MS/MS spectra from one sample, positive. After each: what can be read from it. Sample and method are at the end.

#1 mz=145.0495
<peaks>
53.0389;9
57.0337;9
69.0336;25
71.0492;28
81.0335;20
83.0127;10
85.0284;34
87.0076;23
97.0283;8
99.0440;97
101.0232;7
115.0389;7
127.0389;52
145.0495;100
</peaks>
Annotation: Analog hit: Monomethyl glutaric acid | COC(=O)CCCC(=O)O | [M+H-H2O]+ | delta +15.9949 | +O. That gives C6H9O4+. Most simply an extra oxygen (hydroxylated or oxidized form), position undetermined. Treat the relationship as a lead only. Elutes at 2.4 min.
Fragment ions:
- 53.0389: C4H5+ (loss of C2H4O4)
- 57.0337: C3H5O+ (loss of C3H4O3)
- 69.0336: C4H5O+ (loss of C2H4O3)
- 71.0492: C4H7O+ (loss of C2H2O3)
- 81.0335: C5H5O+ (loss of CH2O2 + H2O)
- 85.0284: C4H5O2+ (loss of C2H4O2)
- 97.0283: C5H5O2+ (loss of CH4O2)
- 99.0440: C5H7O2+ (loss of CH2O2)
- 101.0232: C4H5O3+ (loss of C2H4O)
- 115.0389: C5H7O3+ (loss of CH2O)
- 127.0389: C6H7O3+ (loss of H2O)
- 145.0495: C6H9O4+ (precursor)

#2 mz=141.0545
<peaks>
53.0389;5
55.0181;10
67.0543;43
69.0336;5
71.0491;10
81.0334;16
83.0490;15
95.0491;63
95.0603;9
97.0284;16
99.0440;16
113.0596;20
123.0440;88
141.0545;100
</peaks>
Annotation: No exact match. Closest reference: Monomethyl glutaric acid, COC(=O)CCCC(=O)O ([M+H-H2O]+ 129.0546), shifted by +12.0000 (+C). That gives C7H9O3+. The link is tentative. Elutes at 2.4 min.
Fragment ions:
- 53.0389: C4H5+ (loss of C3H4O3)
- 55.0181: C3H3O+ (loss of C4H6O2)
- 67.0543: C5H7+ (loss of C2H2O3)
- 69.0336: C4H5O+ (loss of C3H4O2)
- 71.0491: C4H7O+ (loss of C3H2O2)
- 81.0334: C5H5O+ (loss of C2H4O2)
- 83.0490: C5H7O+ (loss of C2H2O2)
- 95.0491: C6H7O+ (loss of CH2O2)
- 97.0284: C5H5O2+ (loss of C2H4O)
- 99.0440: C5H7O2+ (loss of C2H2O)
- 123.0440: C7H7O2+ (loss of H2O)
- 141.0545: C7H9O3+ (precursor)

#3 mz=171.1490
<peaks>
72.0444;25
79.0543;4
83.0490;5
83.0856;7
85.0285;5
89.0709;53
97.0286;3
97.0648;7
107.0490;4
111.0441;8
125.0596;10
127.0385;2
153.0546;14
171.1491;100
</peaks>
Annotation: C9H19N2O+; most likely C9H18N2O as [M+H]+. No structure assigned. Elutes at 2.4 min.
Fragment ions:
- 72.0444: C3H6NO+ (loss of C6H13N)
- 79.0543: C6H7+ (loss of C3H12N2O)
- 83.0490: C5H7O+ (loss of C4H12N2)
- 83.0856: C6H11+ (loss of C3H8N2O)
- 89.0709: C3H9N2O+ (loss of C6H10)
- 97.0648: C6H9O+ (loss of C3H10N2)
- 171.1491: C9H19N2O+ (precursor)

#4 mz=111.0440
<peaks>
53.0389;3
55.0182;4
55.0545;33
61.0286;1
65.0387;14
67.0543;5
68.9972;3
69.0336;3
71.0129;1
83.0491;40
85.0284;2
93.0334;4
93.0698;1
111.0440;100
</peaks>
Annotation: Composition C6H7O2+; not identified further. Elutes at 2.4 min.
Fragment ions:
- 53.0389: C4H5+ (loss of C2H2O2)
- 55.0182: C3H3O+ (loss of C3H4O)
- 55.0545: C4H7+ (loss of C2O2)
- 65.0387: C5H5+ (loss of CH2O2)
- 67.0543: C5H7+ (loss of CO2)
- 68.9972: C3HO2+ (loss of C3H6)
- 69.0336: C4H5O+ (loss of C2H2O)
- 83.0491: C5H7O+ (loss of CO)
- 85.0284: C4H5O2+ (loss of C2H2)
- 93.0334: C6H5O+ (loss of H2O)
- 111.0440: C6H7O2+ (precursor)

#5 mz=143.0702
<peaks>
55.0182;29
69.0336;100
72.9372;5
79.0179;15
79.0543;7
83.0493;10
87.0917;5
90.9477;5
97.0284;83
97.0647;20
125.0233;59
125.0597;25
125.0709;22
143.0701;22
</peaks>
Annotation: Composition C7H11O3+; not identified further. Elutes at 2.4 min.
Fragment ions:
- 55.0182: C3H3O+ (loss of C4H8O2)
- 69.0336: C4H5O+ (loss of C3H6O2)
- 79.0179: C5H3O+ (loss of C2H8O2)
- 79.0543: C6H7+ (loss of CH2O2 + H2O)
- 83.0493: C5H7O+ (loss of C2H4O2)
- 97.0284: C5H5O2+ (loss of C2H6O)
- 97.0647: C6H9O+ (loss of CH2O2)
- 125.0597: C7H9O2+ (loss of H2O)
- 143.0701: C7H11O3+ (precursor)

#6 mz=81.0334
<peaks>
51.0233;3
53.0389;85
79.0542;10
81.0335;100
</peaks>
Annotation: Composition C5H5O+; not identified further. Elutes at 2.4 min.
Fragment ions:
- 53.0389: C4H5+ (loss of CO)
- 81.0335: C5H5O+ (precursor)

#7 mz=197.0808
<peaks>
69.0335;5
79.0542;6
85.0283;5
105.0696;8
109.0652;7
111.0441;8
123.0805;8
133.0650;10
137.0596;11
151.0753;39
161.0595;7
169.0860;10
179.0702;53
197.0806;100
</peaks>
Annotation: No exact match. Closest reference: a known compound, CC(C(=O)O)=C1CCC2(C)CCC(=O)C(C)C2C1=O ([M+H]+ 265.1434), shifted by -68.0626 (-C5H8). Likely C10H12O4, observed as [M+H]+. Treat the relationship as a lead only. Elutes at 2.4 min.
Fragment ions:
- 69.0335: C4H5O+ (loss of C6H8O3)
- 79.0542: C6H7+ (loss of C4H6O4)
- 105.0696: C8H9+ (loss of C2H4O4)
- 109.0652: C7H9O+ (loss of C3H4O3)
- 123.0805: C8H11O+ (loss of C2H2O3)
- 133.0650: C9H9O+ (loss of CH2O2 + H2O)
- 137.0596: C8H9O2+ (loss of C2H4O2)
- 151.0753: C9H11O2+ (loss of CH2O2)
- 161.0595: C10H9O2+ (loss of 2 H2O)
- 169.0860: C9H13O3+ (loss of CO)
- 179.0702: C10H11O3+ (loss of H2O)
- 197.0806: C10H13O4+ (precursor)

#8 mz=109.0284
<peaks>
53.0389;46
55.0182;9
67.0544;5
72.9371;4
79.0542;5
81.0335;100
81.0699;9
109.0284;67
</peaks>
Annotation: Composition C6H5O2+; not identified further. Elutes at 2.4 min.
Fragment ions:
- 53.0389: C4H5+ (loss of C2O2)
- 55.0182: C3H3O+ (loss of C3H2O)
- 81.0335: C5H5O+ (loss of CO)
- 109.0284: C6H5O2+ (precursor)

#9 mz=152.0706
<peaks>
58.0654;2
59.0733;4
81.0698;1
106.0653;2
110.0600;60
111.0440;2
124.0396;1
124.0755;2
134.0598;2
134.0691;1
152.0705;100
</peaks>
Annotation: Composition C8H10NO2+; not identified further. Elutes at 2.5 min.
Fragment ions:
- 110.0600: C6H8NO+ (loss of C2H2O)
- 152.0705: C8H10NO2+ (precursor)

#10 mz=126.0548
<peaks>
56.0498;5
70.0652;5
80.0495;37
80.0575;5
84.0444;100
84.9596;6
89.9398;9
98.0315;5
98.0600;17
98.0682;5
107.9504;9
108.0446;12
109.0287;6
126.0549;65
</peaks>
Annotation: Composition C6H8NO2+; not identified further. Elutes at 2.5 min.
Fragment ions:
- 56.0498: C3H6N+ (loss of C3H2O2)
- 70.0652: C4H8N+ (loss of C2O2)
- 80.0495: C5H6N+ (loss of CH2O2)
- 84.0444: C4H6NO+ (loss of C2H2O)
- 98.0600: C5H8NO+ (loss of CO)
- 108.0446: C6H6NO+ (loss of H2O)
- 109.0287: C6H5O2+ (loss of NH3)
- 126.0549: C6H8NO2+ (precursor)

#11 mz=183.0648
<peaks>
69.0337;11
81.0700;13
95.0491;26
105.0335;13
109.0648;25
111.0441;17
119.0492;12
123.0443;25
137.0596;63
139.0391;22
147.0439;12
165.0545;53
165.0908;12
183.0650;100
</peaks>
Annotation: Composition C9H11O4+; not identified further. Elutes at 2.5 min.
Fragment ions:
- 69.0337: C4H5O+ (loss of C5H6O3)
- 81.0700: C6H9+ (loss of C3H2O4)
- 95.0491: C6H7O+ (loss of C3H4O3)
- 105.0335: C7H5O+ (loss of C2H6O3)
- 109.0648: C7H9O+ (loss of C2H2O3)
- 111.0441: C6H7O2+ (loss of C3H4O2)
- 119.0492: C8H7O+ (loss of CH2O2 + H2O)
- 123.0443: C7H7O2+ (loss of C2H4O2)
- 137.0596: C8H9O2+ (loss of CH2O2)
- 139.0391: C7H7O3+ (loss of C2H4O)
- 147.0439: C9H7O2+ (loss of 2 H2O)
- 165.0545: C9H9O3+ (loss of H2O)
- 183.0650: C9H11O4+ (precursor)

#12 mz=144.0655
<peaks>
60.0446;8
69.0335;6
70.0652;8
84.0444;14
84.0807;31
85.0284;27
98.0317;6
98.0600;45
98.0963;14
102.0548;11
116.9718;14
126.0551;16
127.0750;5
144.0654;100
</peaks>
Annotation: Composition C6H10NO3+; not identified further. Elutes at 2.5 min.
Fragment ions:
- 60.0446: C2H6NO+ (loss of C4H4O2)
- 69.0335: C4H5O+ (loss of C2H5NO2)
- 70.0652: C4H8N+ (loss of C2H2O3)
- 84.0444: C4H6NO+ (loss of C2H4O2)
- 85.0284: C4H5O2+ (loss of C2H5NO)
- 98.0600: C5H8NO+ (loss of CH2O2)
- 102.0548: C4H8NO2+ (loss of C2H2O)
- 126.0551: C6H8NO2+ (loss of H2O)
- 144.0654: C6H10NO3+ (precursor)

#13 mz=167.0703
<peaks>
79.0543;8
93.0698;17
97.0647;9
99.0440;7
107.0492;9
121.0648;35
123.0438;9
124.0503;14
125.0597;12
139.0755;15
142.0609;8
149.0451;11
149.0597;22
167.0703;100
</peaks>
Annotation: Composition C9H11O3+; not identified further. Elutes at 2.5 min.
Fragment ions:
- 79.0543: C6H7+ (loss of C3H4O3)
- 93.0698: C7H9+ (loss of C2H2O3)
- 97.0647: C6H9O+ (loss of C3H2O2)
- 99.0440: C5H7O2+ (loss of C4H4O)
- 107.0492: C7H7O+ (loss of C2H4O2)
- 121.0648: C8H9O+ (loss of CH2O2)
- 123.0438: C7H7O2+ (loss of C2H4O)
- 125.0597: C7H9O2+ (loss of C2H2O)
- 139.0755: C8H11O2+ (loss of CO)
- 149.0597: C9H9O2+ (loss of H2O)
- 167.0703: C9H11O3+ (precursor)

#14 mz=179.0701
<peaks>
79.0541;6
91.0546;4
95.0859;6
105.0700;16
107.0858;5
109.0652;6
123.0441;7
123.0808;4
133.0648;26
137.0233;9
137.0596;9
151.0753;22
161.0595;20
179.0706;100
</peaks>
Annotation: Composition C10H11O3+; not identified further. Elutes at 2.5 min.
Fragment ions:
- 79.0541: C6H7+ (loss of C4H4O3)
- 91.0546: C7H7+ (loss of C3H4O3)
- 95.0859: C7H11+ (loss of C3O3)
- 105.0700: C8H9+ (loss of C2H2O3)
- 107.0858: C8H11+ (loss of C2O3)
- 109.0652: C7H9O+ (loss of C3H2O2)
- 123.0441: C7H7O2+ (loss of C3H4O)
- 123.0808: C8H11O+ (loss of C2O2)
- 133.0648: C9H9O+ (loss of CH2O2)
- 137.0233: C7H5O3+ (loss of C3H6)
- 137.0596: C8H9O2+ (loss of C2H2O)
- 151.0753: C9H11O2+ (loss of CO)
- 161.0595: C10H9O2+ (loss of H2O)
- 179.0706: C10H11O3+ (precursor)

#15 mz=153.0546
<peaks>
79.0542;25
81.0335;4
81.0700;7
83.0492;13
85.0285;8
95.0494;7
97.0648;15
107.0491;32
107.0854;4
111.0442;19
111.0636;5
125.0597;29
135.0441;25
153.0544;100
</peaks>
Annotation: Composition C8H9O3+; not identified further. Elutes at 2.5 min.
Fragment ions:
- 79.0542: C6H7+ (loss of C2H2O3)
- 81.0335: C5H5O+ (loss of C3H4O2)
- 81.0700: C6H9+ (loss of C2O3)
- 83.0492: C5H7O+ (loss of C3H2O2)
- 85.0285: C4H5O2+ (loss of C4H4O)
- 95.0494: C6H7O+ (loss of C2H2O2)
- 97.0648: C6H9O+ (loss of C2O2)
- 107.0491: C7H7O+ (loss of CH2O2)
- 111.0442: C6H7O2+ (loss of C2H2O)
- 125.0597: C7H9O2+ (loss of CO)
- 135.0441: C8H7O2+ (loss of H2O)
- 153.0544: C8H9O3+ (precursor)

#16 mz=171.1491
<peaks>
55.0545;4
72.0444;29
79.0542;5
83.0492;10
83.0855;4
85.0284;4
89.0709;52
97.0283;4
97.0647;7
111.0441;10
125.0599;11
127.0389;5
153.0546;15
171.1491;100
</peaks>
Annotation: C9H19N2O+; most likely C9H18N2O as [M+H]+. No structure assigned. Elutes at 2.5 min.
Fragment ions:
- 55.0545: C4H7+ (loss of C5H12N2O)
- 72.0444: C3H6NO+ (loss of C6H13N)
- 79.0542: C6H7+ (loss of C3H12N2O)
- 83.0492: C5H7O+ (loss of C4H12N2)
- 83.0855: C6H11+ (loss of C3H8N2O)
- 89.0709: C3H9N2O+ (loss of C6H10)
- 97.0647: C6H9O+ (loss of C3H10N2)
- 171.1491: C9H19N2O+ (precursor)
Ranked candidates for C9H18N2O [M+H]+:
- 3-Cyclohexyl-1,1-dimethylurea, CN(C)C(=O)NC1CCCCC1, p=0.10
- something else, p=0.90

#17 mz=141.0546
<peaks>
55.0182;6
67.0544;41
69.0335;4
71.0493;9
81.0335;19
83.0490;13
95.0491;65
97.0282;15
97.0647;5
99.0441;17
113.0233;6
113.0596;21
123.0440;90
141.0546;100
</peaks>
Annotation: Composition C7H9O3+; not identified further. Elutes at 2.5 min.
Fragment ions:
- 55.0182: C3H3O+ (loss of C4H6O2)
- 67.0544: C5H7+ (loss of C2H2O3)
- 69.0335: C4H5O+ (loss of C3H4O2)
- 71.0493: C4H7O+ (loss of C3H2O2)
- 81.0335: C5H5O+ (loss of C2H4O2)
- 83.0490: C5H7O+ (loss of C2H2O2)
- 95.0491: C6H7O+ (loss of CH2O2)
- 97.0282: C5H5O2+ (loss of C2H4O)
- 97.0647: C6H9O+ (loss of CO2)
- 99.0441: C5H7O2+ (loss of C2H2O)
- 113.0233: C5H5O3+ (loss of C2H4)
- 113.0596: C6H9O2+ (loss of CO)
- 123.0440: C7H7O2+ (loss of H2O)
- 141.0546: C7H9O3+ (precursor)

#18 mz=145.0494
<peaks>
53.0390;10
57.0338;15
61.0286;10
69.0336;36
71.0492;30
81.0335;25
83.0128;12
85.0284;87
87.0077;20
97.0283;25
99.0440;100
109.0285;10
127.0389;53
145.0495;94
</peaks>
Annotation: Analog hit: Monomethyl glutaric acid | COC(=O)CCCC(=O)O | [M+H-H2O]+ | delta +15.9949 | +O. Ion formula C6H9O4+. Probably an extra oxygen (hydroxylated or oxidized form); the site is not known. The formula is firmer than the structure. Elutes at 2.5 min.
Fragment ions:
- 53.0390: C4H5+ (loss of C2H4O4)
- 57.0338: C3H5O+ (loss of C3H4O3)
- 61.0286: C2H5O2+ (loss of C4H4O2)
- 69.0336: C4H5O+ (loss of C2H4O3)
- 71.0492: C4H7O+ (loss of C2H2O3)
- 81.0335: C5H5O+ (loss of CH2O2 + H2O)
- 85.0284: C4H5O2+ (loss of C2H4O2)
- 97.0283: C5H5O2+ (loss of CH4O2)
- 99.0440: C5H7O2+ (loss of CH2O2)
- 127.0389: C6H7O3+ (loss of H2O)
- 145.0495: C6H9O4+ (precursor)

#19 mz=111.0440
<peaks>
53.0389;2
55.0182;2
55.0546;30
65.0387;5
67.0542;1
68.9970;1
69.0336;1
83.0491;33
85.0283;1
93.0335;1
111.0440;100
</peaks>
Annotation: Composition C6H7O2+; not identified further. Elutes at 2.5 min.
Fragment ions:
- 53.0389: C4H5+ (loss of C2H2O2)
- 55.0182: C3H3O+ (loss of C3H4O)
- 55.0546: C4H7+ (loss of C2O2)
- 65.0387: C5H5+ (loss of CH2O2)
- 67.0542: C5H7+ (loss of CO2)
- 83.0491: C5H7O+ (loss of CO)
- 111.0440: C6H7O2+ (precursor)

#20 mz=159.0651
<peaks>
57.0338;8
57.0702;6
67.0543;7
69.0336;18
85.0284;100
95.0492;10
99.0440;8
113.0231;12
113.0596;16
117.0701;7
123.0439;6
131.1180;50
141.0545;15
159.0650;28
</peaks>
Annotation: Composition C7H11O4+; not identified further. Elutes at 2.6 min.
Fragment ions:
- 57.0338: C3H5O+ (loss of C4H6O3)
- 57.0702: C4H9+ (loss of C3H2O4)
- 67.0543: C5H7+ (loss of C2H4O4)
- 69.0336: C4H5O+ (loss of C3H6O3)
- 85.0284: C4H5O2+ (loss of C3H6O2)
- 95.0492: C6H7O+ (loss of CH2O2 + H2O)
- 99.0440: C5H7O2+ (loss of C2H4O2)
- 113.0231: C5H5O3+ (loss of C2H6O)
- 113.0596: C6H9O2+ (loss of CH2O2)
- 123.0439: C7H7O2+ (loss of 2 H2O)
- 141.0545: C7H9O3+ (loss of H2O)
- 159.0650: C7H11O4+ (precursor)

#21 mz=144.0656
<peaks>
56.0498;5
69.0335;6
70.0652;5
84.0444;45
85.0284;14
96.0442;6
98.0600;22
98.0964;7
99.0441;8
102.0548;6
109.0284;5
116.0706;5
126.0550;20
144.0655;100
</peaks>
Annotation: Composition C6H10NO3+; not identified further. Possibly formed in the source. Elutes at 2.6 min.
Fragment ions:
- 56.0498: C3H6N+ (loss of C3H4O3)
- 69.0335: C4H5O+ (loss of C2H5NO2)
- 70.0652: C4H8N+ (loss of C2H2O3)
- 84.0444: C4H6NO+ (loss of C2H4O2)
- 85.0284: C4H5O2+ (loss of C2H5NO)
- 96.0442: C5H6NO+ (loss of CH4O2)
- 98.0600: C5H8NO+ (loss of CH2O2)
- 99.0441: C5H7O2+ (loss of CH3NO)
- 102.0548: C4H8NO2+ (loss of C2H2O)
- 109.0284: C6H5O2+ (loss of H2O + NH3)
- 116.0706: C5H10NO2+ (loss of CO)
- 126.0550: C6H8NO2+ (loss of H2O)
- 144.0655: C6H10NO3+ (precursor)

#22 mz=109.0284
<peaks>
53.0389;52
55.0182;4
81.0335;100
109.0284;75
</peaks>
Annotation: Composition C6H5O2+; not identified further. Elutes at 2.7 min.
Fragment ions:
- 53.0389: C4H5+ (loss of C2O2)
- 81.0335: C5H5O+ (loss of CO)
- 109.0284: C6H5O2+ (precursor)
Ranked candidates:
- 1,4-benzoquinone, O=C1C=CC(=O)C=C1 as [M+H]+, p=0.27
- 5-Hydroxymethyl-2-furancarboxaldehyde, O=Cc1ccc(CO)o1 as [M+H-H2O]+, p=0.10
- 1,2-Benzoquinone, O=C1C=CC=CC1=O as [M+H]+, p=0.06
- something else, p=0.57

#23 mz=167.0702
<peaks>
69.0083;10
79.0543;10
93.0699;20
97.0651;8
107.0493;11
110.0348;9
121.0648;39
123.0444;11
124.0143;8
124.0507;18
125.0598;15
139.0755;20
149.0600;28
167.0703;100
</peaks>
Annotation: Composition C9H11O3+; not identified further. Elutes at 2.7 min.
Fragment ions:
- 79.0543: C6H7+ (loss of C3H4O3)
- 93.0699: C7H9+ (loss of C2H2O3)
- 97.0651: C6H9O+ (loss of C3H2O2)
- 107.0493: C7H7O+ (loss of C2H4O2)
- 121.0648: C8H9O+ (loss of CH2O2)
- 123.0444: C7H7O2+ (loss of C2H4O)
- 125.0598: C7H9O2+ (loss of C2H2O)
- 139.0755: C8H11O2+ (loss of CO)
- 149.0600: C9H9O2+ (loss of H2O)
- 167.0703: C9H11O3+ (precursor)

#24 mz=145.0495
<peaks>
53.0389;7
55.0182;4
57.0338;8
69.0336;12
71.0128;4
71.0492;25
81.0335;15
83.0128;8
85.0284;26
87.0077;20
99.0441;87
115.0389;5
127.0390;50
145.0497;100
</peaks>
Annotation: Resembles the [M+H-H2O]+ spectrum of Monomethyl glutaric acid (COC(=O)CCCC(=O)O, m/z 129.0546); the precursor differs by +O. That gives C6H9O4+. Most simply an extra oxygen (hydroxylated or oxidized form), position undetermined. The formula is firmer than the structure. Elutes at 2.7 min.
Fragment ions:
- 53.0389: C4H5+ (loss of C2H4O4)
- 55.0182: C3H3O+ (loss of C3H6O3)
- 57.0338: C3H5O+ (loss of C3H4O3)
- 69.0336: C4H5O+ (loss of C2H4O3)
- 71.0128: C3H3O2+ (loss of C3H6O2)
- 71.0492: C4H7O+ (loss of C2H2O3)
- 81.0335: C5H5O+ (loss of CH2O2 + H2O)
- 85.0284: C4H5O2+ (loss of C2H4O2)
- 99.0441: C5H7O2+ (loss of CH2O2)
- 115.0389: C5H7O3+ (loss of CH2O)
- 127.0390: C6H7O3+ (loss of H2O)
- 145.0497: C6H9O4+ (precursor)

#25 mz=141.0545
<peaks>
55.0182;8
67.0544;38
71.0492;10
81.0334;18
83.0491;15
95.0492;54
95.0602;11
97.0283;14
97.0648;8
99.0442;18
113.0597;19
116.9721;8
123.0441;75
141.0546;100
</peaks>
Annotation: Composition C7H9O3+; not identified further. Elutes at 2.8 min.
Fragment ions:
- 55.0182: C3H3O+ (loss of C4H6O2)
- 67.0544: C5H7+ (loss of C2H2O3)
- 71.0492: C4H7O+ (loss of C3H2O2)
- 81.0334: C5H5O+ (loss of C2H4O2)
- 83.0491: C5H7O+ (loss of C2H2O2)
- 95.0492: C6H7O+ (loss of CH2O2)
- 97.0283: C5H5O2+ (loss of C2H4O)
- 97.0648: C6H9O+ (loss of CO2)
- 99.0442: C5H7O2+ (loss of C2H2O)
- 113.0597: C6H9O2+ (loss of CO)
- 123.0441: C7H7O2+ (loss of H2O)
- 141.0546: C7H9O3+ (precursor)

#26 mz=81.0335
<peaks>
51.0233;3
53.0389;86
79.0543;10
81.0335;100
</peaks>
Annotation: Composition C5H5O+; not identified further. Elutes at 2.8 min.
Fragment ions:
- 53.0389: C4H5+ (loss of CO)
- 81.0335: C5H5O+ (precursor)

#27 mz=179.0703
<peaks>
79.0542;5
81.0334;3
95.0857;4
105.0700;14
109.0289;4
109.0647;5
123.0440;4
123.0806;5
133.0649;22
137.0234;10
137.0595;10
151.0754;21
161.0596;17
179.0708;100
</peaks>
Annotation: Composition C10H11O3+; not identified further. Elutes at 2.8 min.
Fragment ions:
- 79.0542: C6H7+ (loss of C4H4O3)
- 81.0334: C5H5O+ (loss of C5H6O2)
- 95.0857: C7H11+ (loss of C3O3)
- 105.0700: C8H9+ (loss of C2H2O3)
- 109.0289: C6H5O2+ (loss of C4H6O)
- 109.0647: C7H9O+ (loss of C3H2O2)
- 123.0440: C7H7O2+ (loss of C3H4O)
- 123.0806: C8H11O+ (loss of C2O2)
- 133.0649: C9H9O+ (loss of CH2O2)
- 137.0234: C7H5O3+ (loss of C3H6)
- 137.0595: C8H9O2+ (loss of C2H2O)
- 151.0754: C9H11O2+ (loss of CO)
- 161.0596: C10H9O2+ (loss of H2O)
- 179.0708: C10H11O3+ (precursor)

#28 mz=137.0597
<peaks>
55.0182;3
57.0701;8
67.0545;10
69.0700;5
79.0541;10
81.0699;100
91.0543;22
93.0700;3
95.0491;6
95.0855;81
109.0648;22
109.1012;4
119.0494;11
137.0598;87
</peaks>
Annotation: Composition C8H9O2+; not identified further. Elutes at 2.8 min.
Fragment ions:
- 67.0545: C5H7+ (loss of C3H2O2)
- 79.0541: C6H7+ (loss of C2H2O2)
- 81.0699: C6H9+ (loss of C2O2)
- 91.0543: C7H7+ (loss of CH2O2)
- 95.0491: C6H7O+ (loss of C2H2O)
- 109.0648: C7H9O+ (loss of CO)
- 119.0494: C8H7O+ (loss of H2O)
- 137.0598: C8H9O2+ (precursor)
Ranked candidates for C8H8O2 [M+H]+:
- Phenylacetic acid, O=C(O)Cc1ccccc1, p=0.06
- 3a,4,6,6a-tetrahydropentalene-1,5-dione, O=C1CC2C=CC(=O)C2C1, p=0.04
- 1-methylidene-5,6-dihydro-4H-cyclopenta[c]furan-3-one, C=C1OC(=O)C2=C1CCC2, p=0.04
- 4-oxatricyclo[4.2.1.03,7]non-1-en-5-one, O=C1OC2C=C3CC1C2C3, p=0.03
- something else, p=0.83

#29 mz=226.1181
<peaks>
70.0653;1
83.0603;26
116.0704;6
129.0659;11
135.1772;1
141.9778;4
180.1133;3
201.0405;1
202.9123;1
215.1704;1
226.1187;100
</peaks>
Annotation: C10H16N3O3+; most likely C10H15N3O3 as [M+H]+. No structure assigned. Likely class: Carboxylic acids and derivatives. Elutes at 2.8 min.
Fragment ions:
- 70.0653: C4H8N+ (loss of C6H8N2O3)
- 83.0603: C4H7N2+ (loss of C6H9NO3)
- 116.0704: C5H10NO2+ (loss of C5H6N2O)
- 129.0659: C5H9N2O2+ (loss of C5H7NO)
- 180.1133: C9H14N3O+ (loss of CH2O2)
- 226.1187: C10H16N3O3+ (precursor)
Ranked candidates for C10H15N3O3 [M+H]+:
- NC1=NC(C(=O)N2CCCC2C(=O)O)CC1 (in silico), p=0.17
- something else, p=0.83

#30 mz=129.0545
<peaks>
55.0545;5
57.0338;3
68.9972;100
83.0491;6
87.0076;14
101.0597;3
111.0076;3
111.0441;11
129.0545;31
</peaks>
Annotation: Composition C6H9O3+; not identified further. Elutes at 2.8 min.
Fragment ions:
- 55.0545: C4H7+ (loss of C2H2O3)
- 68.9972: C3HO2+ (loss of C3H8O)
- 83.0491: C5H7O+ (loss of CH2O2)
- 87.0076: C3H3O3+ (loss of C3H6)
- 111.0441: C6H7O2+ (loss of H2O)
- 129.0545: C6H9O3+ (precursor)

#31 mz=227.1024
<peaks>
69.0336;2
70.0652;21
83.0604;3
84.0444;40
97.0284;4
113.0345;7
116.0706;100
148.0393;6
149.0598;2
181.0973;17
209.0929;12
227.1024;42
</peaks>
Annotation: [M+H]+, C10H14N2O4, O=C1CCC(C(=O)N2CCCC2C(=O)O)N1, PyroGlu-Pro [level 2]. (Carboxylic acids and derivatives). Elutes at 2.8 min.
Fragment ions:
- 70.0652: C4H8N+ pyrrolinium (proline/pyrrolidine immonium)
- 84.0444: C4H6NO+ (loss of C6H9NO3)
- 116.0706: C5H10NO2+ (loss of C5H5NO2)
- 181.0973: C9H13N2O2+ (loss of CH2O2)
- 209.0929: C10H13N2O3+ (loss of H2O)
- 227.1024: C10H15N2O4+ (precursor)

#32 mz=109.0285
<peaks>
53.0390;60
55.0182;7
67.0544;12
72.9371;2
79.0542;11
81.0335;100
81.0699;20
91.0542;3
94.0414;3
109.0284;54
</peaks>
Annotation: Composition C6H5O2+; not identified further. Elutes at 2.8 min.
Fragment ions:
- 53.0390: C4H5+ (loss of C2O2)
- 55.0182: C3H3O+ (loss of C3H2O)
- 81.0335: C5H5O+ (loss of CO)
- 109.0284: C6H5O2+ (precursor)
Ranked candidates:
- 1,4-benzoquinone, O=C1C=CC(=O)C=C1 as [M+H]+, p=0.27
- 5-Hydroxymethyl-2-furancarboxaldehyde, O=Cc1ccc(CO)o1 as [M+H-H2O]+, p=0.10
- 1,2-Benzoquinone, O=C1C=CC=CC1=O as [M+H]+, p=0.06
- something else, p=0.57

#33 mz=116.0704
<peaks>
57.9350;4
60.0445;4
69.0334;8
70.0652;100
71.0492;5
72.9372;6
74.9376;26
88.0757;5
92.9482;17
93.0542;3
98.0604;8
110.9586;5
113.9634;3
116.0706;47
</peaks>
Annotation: Composition C5H10NO2+; not identified further. Likely class: Carboxylic acids and derivatives. Possibly formed in the source. Elutes at 2.8 min.
Fragment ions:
- 69.0334: C4H5O+ (loss of CH5NO)
- 70.0652: C4H8N+ (loss of CH2O2)
- 71.0492: C4H7O+ (loss of CH3NO)
- 88.0757: C4H10NO+ (loss of CO)
- 98.0604: C5H8NO+ (loss of H2O)
- 116.0706: C5H10NO2+ (precursor)

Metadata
Organism or sample type: Homo sapiens
Method: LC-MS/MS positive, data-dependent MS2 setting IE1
Material: breast milk
Data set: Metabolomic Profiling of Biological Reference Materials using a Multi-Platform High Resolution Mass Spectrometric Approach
Tags: Metabolomics, Biofluid
Accession: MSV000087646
